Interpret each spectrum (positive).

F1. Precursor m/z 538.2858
BIG PEAKS [>50%]: m/z 155.070
MID-SIZE PEAKS [10-50%]: m/z 111.044 [C6H7O2+], 173.081, 217.107 [C10H17O5+], 389.180 [C18H29O9+], 521.259 [C24H41O12+ (NH3 lost)], 522.262
SMALL PEAKS [<10%]: m/z 83.050 [C5H7O+], 89.060 [C4H9O2+], 127.075, 129.055, 133.086 [C6H13O3+], 137.060, 156.074, 174.084, 199.096, 218.110, 261.133 [C12H21O6+], 345.154, 390.184, 433.206 [C20H33O10+], 477.232 [C22H37O11+ (C2H7NO lost)]
Interpretation: C24H44NO12+; most likely C24H40O12 as [M+NH4]+. No structure assigned. Class: Carboxylic acids and derivatives. (p = 0.88). Observed at 250 s.

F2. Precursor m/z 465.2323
BIG PEAKS [>50%]: m/z 111.044 [C6H7O2+], 155.070, 187.096 [C9H15O4+], 217.107 [C10H17O5+]
MID-SIZE PEAKS [10-50%]: m/z 83.050 [C5H7O+], 115.076 [C6H11O2+], 129.055 [C6H9O3+], 143.070 [C7H11O3+], 161.081 [C7H13O4+], 173.081, 261.133 [C12H21O6+], 433.206 [C20H33O10+ (CH4O lost)]
SMALL PEAKS [<10%]: m/z 97.065 [C6H9O+], 101.060 [C5H9O2+], 112.048, 156.074, 174.084, 188.100, 199.096 [C10H15O4+], 218.110, 249.133 [C11H21O6+], 403.196 [C19H31O9+ (C2H6O2 lost)]
Interpretation: C21H37O11+; most likely C21H36O11 as [M+H]+. No structure assigned. Class: Carboxylic acids and derivatives. (p = 0.92). Observed at 240 s.

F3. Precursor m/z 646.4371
BIG PEAKS [>50%]: m/z 103.076 [C5H11O2+], 646.436 [C30H64NO13+ (precursor)]
MID-SIZE PEAKS [10-50%]: m/z 89.060 [C4H9O2+], 133.086 [C6H13O3+], 147.101 [C7H15O3+], 149.071, 155.070, 173.081, 193.097, 217.107 [C10H17O5+], 219.076, 220.080
SMALL PEAKS [<10%]: m/z 87.045 [C4H7O2+], 107.070 [C4H11O3+], 111.044 [C6H7O2+], 117.091 [C6H13O2+], 156.074, 194.101, 218.110, 259.108, 365.170, 366.174
Interpretation: C30H64NO13+; most likely C30H60O13 as [M+NH4]+. No structure assigned. (p = 0.92). Observed at 237 s.

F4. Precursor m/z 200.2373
BIG PEAKS [>50%]: m/z 200.237 [C13H30N+ (precursor)]
MID-SIZE PEAKS [10-50%]: m/z 116.144 [C7H18N+ (C6H12 lost)]
SMALL PEAKS [<10%]: m/z 85.102 [C6H13+], 91.055, 109.065, 114.092, 117.147, 155.016
Interpretation: The ion is C13H30N+. Class: Organonitrogen compounds. (p = 1.00). Observed at 223 s.

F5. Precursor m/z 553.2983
BIG PEAKS [>50%]: m/z 553.298 [C24H50KO11+ (precursor)]
SMALL PEAKS [<10%]: m/z 89.060 [C4H9O2+], 103.076 [C5H11O2+], 114.093, 147.103, 158.117
Interpretation: C24H50KO11+; most likely C24H50O11 as [M+K]+. No structure assigned. Class: Organooxygen compounds. This ion alone may not settle the call. (p = 0.91). Observed at 218 s.

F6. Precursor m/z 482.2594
BIG PEAKS [>50%]: m/z 111.044 [C6H7O2+], 155.070, 187.096 [C9H15O4+], 217.107 [C10H17O5+]
MID-SIZE PEAKS [10-50%]: m/z 115.076 [C6H11O2+], 129.055 [C6H9O3+], 143.070 [C7H11O3+], 161.081 [C7H13O4+], 173.081, 188.100, 218.110, 249.133 [C11H21O6+], 261.133 [C12H21O6+], 403.196 [C19H31O9+ (C2H9NO2 lost)], 433.206 [C20H33O10+ (CH7NO lost)]
SMALL PEAKS [<10%]: m/z 83.050 [C5H7O+], 112.048, 156.074, 174.084, 199.096 [C10H15O4+], 252.093, 434.210
Interpretation: C21H40NO11+; most likely C21H36O11 as [M+NH4]+. No structure assigned. (p = 0.96). Observed at 235 s.

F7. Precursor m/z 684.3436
BIG PEAKS [>50%]: m/z 155.070, 173.081, 217.107 [C10H17O5+]
MID-SIZE PEAKS [10-50%]: m/z 111.044 [C6H7O2+], 261.133 [C12H21O6+], 389.180 [C18H29O9+], 433.206 [C20H33O10+], 434.210, 649.306 [C30H49O15+ (H2O + NH3 lost)]
SMALL PEAKS [<10%]: m/z 83.050 [C5H7O+], 101.060, 127.075, 129.055 [C6H9O3+], 156.073, 174.084, 199.096 [C10H15O4+], 218.110, 323.170, 345.154 [C16H25O8+], 390.183, 605.280, 650.309
Interpretation: C30H54NO16+; most likely C30H50O16 as [M+NH4]+. No structure assigned. (p = 0.96). Observed at 248 s.

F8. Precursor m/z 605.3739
BIG PEAKS [>50%]: m/z 89.060 [C4H9O2+], 103.076 [C5H11O2+], 133.086 [C6H13O3+]
MID-SIZE PEAKS [10-50%]: m/z 87.045 [C4H7O2+], 147.101 [C7H15O3+], 177.112 [C8H17O4+]
SMALL PEAKS [<10%]: m/z 90.064, 104.079, 107.071, 117.091 [C6H13O2+], 123.092, 131.070 [C6H11O3+], 134.089, 148.105, 447.347
Interpretation: The ion is C27H57O14+. Class: Organooxygen compounds. (p = 0.98). Observed at 239 s.

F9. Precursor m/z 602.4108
BIG PEAKS [>50%]: m/z 103.076 [C5H11O2+], 602.411 [C28H60NO12+ (precursor)]
MID-SIZE PEAKS [10-50%]: m/z 89.060 [C4H9O2+], 147.101 [C7H15O3+]
SMALL PEAKS [<10%]: m/z 87.045 [C4H7O2+], 104.079, 113.060, 117.091 [C6H13O2+], 133.086 [C6H13O3+], 148.105, 161.117, 177.112, 219.077
Interpretation: C28H60NO12+; most likely C28H56O12 as [M+NH4]+. No structure assigned. (p = 0.92). Observed at 234 s.

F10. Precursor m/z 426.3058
BIG PEAKS [>50%]: m/z 103.076 [C5H11O2+], 426.305 [C20H44NO8+ (precursor)]
MID-SIZE PEAKS [10-50%]: m/z 147.101 [C7H15O3+]
SMALL PEAKS [<10%]: m/z 87.045, 89.061, 104.079, 117.092, 148.107
Interpretation: The ion is C20H44NO8+. (p = 0.96). Observed at 220 s.

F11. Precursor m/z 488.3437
BIG PEAKS [>50%]: m/z 89.060 [C4H9O2+], 103.076 [C5H11O2+]
MID-SIZE PEAKS [10-50%]: m/z 87.081 [C5H11O+], 117.091 [C6H13O2+], 131.107 [C7H15O2+], 133.086 [C6H13O3+], 147.101 [C7H15O3+], 175.133 [C9H19O3+], 488.342 [C22H50NO10+ (precursor)]
SMALL PEAKS [<10%]: m/z 87.045 [C4H7O2+], 104.079, 114.092, 123.092, 149.071, 155.070, 158.117 [C8H16NO2+], 177.112 [C8H17O4+], 193.061, 233.092, 251.103, 309.143, 367.186
Interpretation: C22H50NO10+; most likely C22H46O10 as [M+NH4]+. No structure assigned. Class: Organooxygen compounds. (p = 0.97). Observed at 220 s.
Possible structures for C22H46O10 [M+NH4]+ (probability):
CCCOCCOCCOCCOCCOCCOCCOCCOCCOCCOC: 0.49
COCCOCCOCCOCCOCCOCCOCCOCCOCCOC(C)C: 0.14
something else: 0.37

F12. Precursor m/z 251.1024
BIG PEAKS [>50%]: m/z 193.061 [C9H9N2O3+ (C3H6O lost)], 251.102 [C12H15N2O4+ (precursor)]
MID-SIZE PEAKS [10-50%]: m/z 121.076 [C7H9N2+], 147.055 [C8H7N2O+], 149.071 [C8H9N2O+], 175.050 [C9H7N2O2+ (C3H8O2 lost)], 207.113 [C11H15N2O2+ (CO2 lost)]
SMALL PEAKS [<10%]: m/z 89.060 [C4H9O2+], 103.076 [C5H11O2+], 106.065 [C7H8N+], 123.092 [C7H11N2+], 124.076 [C7H10NO+], 133.086, 161.107 [C10H13N2+ (C2H2O4 lost)], 163.123 [C10H15N2+ (C2O4 lost)], 165.066, 176.054, 187.086 [C11H11N2O+ (CH2O2 + H2O lost)], 189.102 [C11H13N2O+ (CH2O3 lost)], 194.064, 215.081, 233.092 [C12H13N2O3+ (H2O lost)]
Interpretation: C12H15N2O4+; most likely C12H14N2O4 as [M+H]+. No structure assigned. (p = 1.00). Observed at 226 s.

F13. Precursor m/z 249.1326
BIG PEAKS [>50%]: m/z 111.044 [C6H7O2+], 115.076 [C6H11O2+], 129.055 [C6H9O3+], 161.081 [C7H13O4+ (C4H8O2 lost)]
MID-SIZE PEAKS [10-50%]: m/z 83.050 [C5H7O+], 97.065 [C6H9O+], 143.070 [C7H11O3+], 155.070, 173.081, 175.050, 187.096 [C9H15O4+ (C2H6O2 lost)], 193.061, 217.107 [C10H17O5+ (CH4O lost)]
SMALL PEAKS [<10%]: m/z 112.048, 116.079, 123.092, 130.058, 156.074, 162.084, 188.100, 199.096 [C10H15O4+ (CH6O2 lost)], 218.110
Interpretation: C11H21O6+; most likely C11H20O6 as [M+H]+. No structure assigned. (p = 0.98). Observed at 236 s.
Possible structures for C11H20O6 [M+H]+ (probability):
6-O-[2-(2-hydroxyethoxy)ethyl] 1-O-methyl hexanedioate, COC(=O)CCCCC(=O)OCCOCCO (in silico): 0.13
O=C(O)CCCCCC(=O)OCCOCCO (in silico): 0.04
something else: 0.83

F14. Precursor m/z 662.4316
BIG PEAKS [>50%]: m/z 87.045 [C4H7O2+], 103.076 [C5H11O2+]
MID-SIZE PEAKS [10-50%]: m/z 85.065 [C5H9O+], 89.060 [C4H9O2+], 117.091 [C6H13O2+], 129.091 [C7H13O2+], 133.086 [C6H13O3+], 147.101 [C7H15O3+], 173.117 [C9H17O3+], 662.431 [C30H64NO14+ (precursor)]
SMALL PEAKS [<10%]: m/z 88.048, 104.079, 130.094, 131.070, 148.105, 161.117, 177.112 [C8H17O4+]
Interpretation: C30H64NO14+; most likely C30H60O14 as [M+NH4]+. No structure assigned. Class: Organooxygen compounds. (p = 0.97). Observed at 220 s.
Possible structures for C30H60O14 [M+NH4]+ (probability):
C=CCOCCOCCOCCOCCOCCOCCOCCOCCOCCOCCOCCOCCOCCOC: 0.30
COCCOCCOCCOCCOCCOCCOCCOCCOCCOCCOCCOCCOC1CCCCO1: 0.11
COCCOCCOCCOCCOCCOCCOCCOCCOCCOCCOCCOCCC(=O)OC(C)(C)C: 0.05
C=COCCCOCCOCCOCCOCCOCCOCCOCCOCCOCCOCCOCCOCCOC: 0.04
something else: 0.50

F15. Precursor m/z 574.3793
BIG PEAKS [>50%]: m/z 103.076 [C5H11O2+]
MID-SIZE PEAKS [10-50%]: m/z 89.060 [C4H9O2+], 147.101 [C7H15O3+]
SMALL PEAKS [<10%]: m/z 87.045 [C4H7O2+], 104.080, 117.091 [C6H13O2+], 129.093, 133.086 [C6H13O3+], 148.105, 149.071, 155.072, 177.112, 193.061, 207.113, 251.102, 302.046, 574.380 [C26H56NO12+ (precursor)]
Interpretation: C26H56NO12+; most likely C26H52O12 as [M+NH4]+. No structure assigned. Class: Organooxygen compounds. (p = 0.98). Observed at 240 s.
Possible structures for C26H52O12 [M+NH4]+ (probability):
C=CCOCCOCCOCCOCCOCCOCCOCCOCCOCCOCCOCCOC: 0.50
COCCOCCOCCOCCOCCOCCOCCOCCOCCOCCOC1CCCCO1: 0.06
COCCOCCOCCOCCOCCOCCOCCOCCOCCOCCC(=O)OC(C)(C)C: 0.05
something else: 0.39

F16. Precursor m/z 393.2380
BIG PEAKS [>50%]: m/z 83.086 [C6H11+], 193.061 [C9H9N2O3+]
MID-SIZE PEAKS [10-50%]: m/z 175.050 [C9H7N2O2+], 194.064, 211.071 [C9H11N2O4+], 293.149 [C15H21N2O4+]
SMALL PEAKS [<10%]: m/z 84.089, 149.023, 212.074, 229.082 [C9H13N2O5+], 249.160, 294.152, 375.228
Interpretation: Formula only (level 4): C21H32N2O5, [M+H]+. Observed at 250 s.

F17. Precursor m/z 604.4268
BIG PEAKS [>50%]: m/z 89.060 [C4H9O2+], 103.076 [C5H11O2+]
MID-SIZE PEAKS [10-50%]: m/z 87.081 [C5H11O+], 117.091 [C6H13O2+], 131.107 [C7H15O2+], 133.086 [C6H13O3+], 147.101 [C7H15O3+], 604.426 [C28H62NO12+ (precursor)]
SMALL PEAKS [<10%]: m/z 87.045 [C4H7O2+], 90.063, 104.079, 107.071, 132.110, 148.105, 155.070, 161.117, 175.133 [C9H19O3+], 177.112 [C8H17O4+], 219.076, 257.049, 385.095
Interpretation: C28H62NO12+; most likely C28H58O12 as [M+NH4]+. No structure assigned. Class: Organooxygen compounds. (p = 0.98). Observed at 223 s.

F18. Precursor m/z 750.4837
BIG PEAKS [>50%]: m/z 87.045 [C4H7O2+], 103.076 [C5H11O2+]
MID-SIZE PEAKS [10-50%]: m/z 85.065 [C5H9O+], 89.060 [C4H9O2+], 117.091 [C6H13O2+], 129.091 [C7H13O2+], 133.086 [C6H13O3+], 147.101 [C7H15O3+], 173.117 [C9H17O3+], 750.483 [C34H72NO16+ (precursor)]
SMALL PEAKS [<10%]: m/z 88.048, 104.079, 113.060, 130.094, 131.070, 148.105, 161.117, 177.112 [C8H17O4+], 217.107, 219.076, 447.348
Interpretation: C34H72NO16+; most likely C34H68O16 as [M+NH4]+. No structure assigned. Class: Organooxygen compounds. (p = 0.98). Observed at 225 s.
Possible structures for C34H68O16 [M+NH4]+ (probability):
C=CCOCCOCCOCCOCCOCCOCCOCCOCCOCCOCCOCCOCCOCCOCCOCCOC: 0.44
C=C(C)OCCOCCOCCOCCOCCOCCOCCOCCOCCOCCOCCOCCOCCOCCOCCOC (in silico): 0.03
C=COCCCOCCOCCOCCOCCOCCOCCOCCOCCOCCOCCOCCOCCOCCOCCOC: 0.03
COCCOCCOCCOCCOCCOCCOCCOCCOCCOCCOCCOCCOCCOCCOC1CCCCO1 (in silico): 0.03
something else: 0.47

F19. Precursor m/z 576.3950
BIG PEAKS [>50%]: m/z 89.060 [C4H9O2+], 103.076 [C5H11O2+]
MID-SIZE PEAKS [10-50%]: m/z 87.081 [C5H11O+], 117.091 [C6H13O2+], 131.107 [C7H15O2+], 133.086 [C6H13O3+], 147.101 [C7H15O3+], 149.071, 175.133 [C9H19O3+], 576.395 [C26H58NO12+ (precursor)]
SMALL PEAKS [<10%]: m/z 87.045 [C4H7O2+], 90.063, 104.079, 107.070, 123.092, 132.110, 148.105, 161.117, 177.112 [C8H17O4+], 193.097, 219.076
Interpretation: C26H58NO12+; most likely C26H54O12 as [M+NH4]+. No structure assigned. Class: Organooxygen compounds. (p = 1.00). Observed at 220 s.
Possible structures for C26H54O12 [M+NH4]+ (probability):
COCCOCCOCCOCCOCCOCCOCCOCCOCCOCCOCCOC(C)C: 0.07
CCCOCCOCCOCCOCCOCCOCCOCCOCCOCCOCCOCCOC: 0.07
something else: 0.86

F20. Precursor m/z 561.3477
BIG PEAKS [>50%]: m/z 89.060 [C4H9O2+], 103.076 [C5H11O2+], 133.086 [C6H13O3+]
MID-SIZE PEAKS [10-50%]: m/z 87.045 [C4H7O2+], 147.101 [C7H15O3+], 177.112 [C8H17O4+]
SMALL PEAKS [<10%]: m/z 90.063, 104.079, 107.071, 117.091 [C6H13O2+], 123.092, 131.070 [C6H11O3+], 134.089, 148.105, 149.071, 219.076, 271.155
Interpretation: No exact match. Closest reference: HO-PEG13-OH, OCCOCCOCCOCCOCCOCCOCCOCCOCCOCCOCCOCCOCCO ([M+H]+ 591.3586), shifted by -30.0106 (-CH2O). So [M+H]+ of C25H52O13. The scaffold is a hypothesis. Observed at 237 s.

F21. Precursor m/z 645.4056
BIG PEAKS [>50%]: m/z 87.045 [C4H7O2+], 103.076 [C5H11O2+]
MID-SIZE PEAKS [10-50%]: m/z 85.065 [C5H9O+], 89.060 [C4H9O2+], 117.091 [C6H13O2+], 129.091 [C7H13O2+], 133.086 [C6H13O3+], 147.101 [C7H15O3+]
SMALL PEAKS [<10%]: m/z 88.048, 104.079, 131.070, 173.117 [C9H17O3+], 177.112 [C8H17O4+]
Interpretation: The ion is C30H61O14+. Class: Organooxygen compounds. (p = 1.00). Observed at 221 s.

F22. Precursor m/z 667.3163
BIG PEAKS [>50%]: m/z 155.070, 173.081, 217.107 [C10H17O5+]
MID-SIZE PEAKS [10-50%]: m/z 111.044 [C6H7O2+], 389.180 [C18H29O9+], 433.206 [C20H33O10+]
SMALL PEAKS [<10%]: m/z 83.050 [C5H7O+], 101.060, 127.075, 129.055 [C6H9O3+], 156.073, 174.084, 199.096, 218.110, 261.133 [C12H21O6+], 345.154, 390.183, 434.209, 605.280, 649.306 [C30H49O15+ (H2O lost)], 650.309
Interpretation: C30H51O16+; most likely C30H50O16 as [M+H]+. No structure assigned. Class: Carboxylic acids and derivatives. (p = 0.97). Observed at 247 s.

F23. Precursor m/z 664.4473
BIG PEAKS [>50%]: m/z 89.060 [C4H9O2+], 103.076 [C5H11O2+]
MID-SIZE PEAKS [10-50%]: m/z 87.081 [C5H11O+], 117.091 [C6H13O2+], 128.071, 131.107 [C7H15O2+], 133.086 [C6H13O3+], 147.101 [C7H15O3+], 155.070, 175.133 [C9H19O3+], 664.447 [C30H66NO14+ (precursor)]
SMALL PEAKS [<10%]: m/z 87.045 [C4H7O2+], 90.064, 100.076, 104.079, 111.044 [C6H7O2+], 161.117, 173.081, 177.112 [C8H17O4+], 217.107 [C10H17O5+], 344.170, 433.206
Interpretation: C30H66NO14+; most likely C30H62O14 as [M+NH4]+. No structure assigned. (p = 0.99). Observed at 228 s.

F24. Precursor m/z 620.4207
BIG PEAKS [>50%]: m/z 89.060 [C4H9O2+], 103.076 [C5H11O2+]
MID-SIZE PEAKS [10-50%]: m/z 87.081 [C5H11O+], 117.091 [C6H13O2+], 131.107 [C7H15O2+], 133.086 [C6H13O3+], 147.101 [C7H15O3+], 175.133 [C9H19O3+], 620.421 [C28H62NO13+ (precursor)]
SMALL PEAKS [<10%]: m/z 87.045 [C4H7O2+], 90.063, 104.079, 132.110, 148.105, 161.117, 177.112 [C8H17O4+]
Interpretation: C28H62NO13+; most likely C28H58O13 as [M+NH4]+. No structure assigned. Class: Organooxygen compounds. (p = 1.00). Observed at 225 s.
Possible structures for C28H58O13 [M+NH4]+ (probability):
CCCOCCOCCOCCOCCOCCOCCOCCOCCOCCOCCOCCOCCOC: 0.30
COCCOCCOCCOCCOCCOCCOCCOCCOCCOCCOCCOCCOC(C)C: 0.30
something else: 0.40

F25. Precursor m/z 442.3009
BIG PEAKS [>50%]: m/z 103.076 [C5H11O2+]
MID-SIZE PEAKS [10-50%]: m/z 147.101 [C7H15O3+]
SMALL PEAKS [<10%]: m/z 87.045 [C4H7O2+], 89.060 [C4H9O2+], 104.079, 117.091, 133.086 [C6H13O3+], 148.105, 442.302 [C20H44NO9+ (precursor)]
Interpretation: C20H44NO9+; most likely C20H40O9 as [M+NH4]+. No structure assigned. (p = 0.93). Observed at 229 s.
Possible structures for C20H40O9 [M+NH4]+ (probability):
C=CCOCCOCCOCCOCCOCCOCCOCCOCCOC: 0.44
COCCOCCOCCOCCOCCOCCOCCC(=O)OC(C)(C)C: 0.04
C=C(C)OCCOCCOCCOCCOCCOCCOCCOCCOC (in silico): 0.03
something else: 0.49

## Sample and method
Organism or sample type: Homo sapiens
Instrument: Q Exactive
Study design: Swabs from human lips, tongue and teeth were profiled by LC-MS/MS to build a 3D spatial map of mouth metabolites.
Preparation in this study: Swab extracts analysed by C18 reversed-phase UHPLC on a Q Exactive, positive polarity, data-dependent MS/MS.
Method: C18 RP-UHPLC, Q Exactive, positive mode
Material: mouth swab
Dataset: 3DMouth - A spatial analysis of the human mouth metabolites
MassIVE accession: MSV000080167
